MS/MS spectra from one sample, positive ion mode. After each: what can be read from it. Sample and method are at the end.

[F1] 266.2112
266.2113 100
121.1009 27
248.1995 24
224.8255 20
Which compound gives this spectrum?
Composition C16H28NO2+; not identified further. (p = 0.97). RT = 0.9 min CE 30.

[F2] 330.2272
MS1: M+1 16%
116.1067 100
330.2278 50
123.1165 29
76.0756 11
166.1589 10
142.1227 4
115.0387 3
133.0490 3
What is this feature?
C17H32NO5+; most likely C17H31NO5 as [M+H]+. No structure assigned. Class: Fatty Acyls. (p = 0.96). RT = 0.9 min CE 30.
Possible structures for C17H31NO5 [M+H]+ (probability): COCCN1C(C)(C)CC(OC(=O)CCCC(=O)O)CC1(C)C (in silico), p=9%; COCCN1C(C)(C)CC(OC(=O)CCC(=O)OC)CC1(C)C (in silico), p=6%; none of these, p=85%

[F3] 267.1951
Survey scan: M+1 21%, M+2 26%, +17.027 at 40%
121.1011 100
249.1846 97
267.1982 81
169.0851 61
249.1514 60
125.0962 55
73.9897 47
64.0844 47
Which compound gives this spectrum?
Tentative composition C16H27O3+. (p = 0.78). RT = 0.9 min CE 30.

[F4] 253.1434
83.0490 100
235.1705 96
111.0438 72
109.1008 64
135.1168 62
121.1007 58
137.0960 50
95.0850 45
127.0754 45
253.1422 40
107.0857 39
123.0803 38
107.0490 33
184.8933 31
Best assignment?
Composition C14H21O4+; not identified further. (p = 0.96). RT = 0.9 min CE 30.

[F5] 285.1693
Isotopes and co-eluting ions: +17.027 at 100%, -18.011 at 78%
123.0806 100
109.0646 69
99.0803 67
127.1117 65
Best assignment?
Composition C15H25O5+; not identified further. (p = 0.91). RT = 0.9 min CE 30.

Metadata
Species: Caenorhabditis elegans
Mass spectrometer: Thermo Orbitrap ID-X Tribrid
Method: positive mode lipidomics, C18
Medium: NGM plates with OP50, 51 mM NaCl
Genotype: wild type
Time: day 1 adult
Material: whole worms (day 1 adults)
Run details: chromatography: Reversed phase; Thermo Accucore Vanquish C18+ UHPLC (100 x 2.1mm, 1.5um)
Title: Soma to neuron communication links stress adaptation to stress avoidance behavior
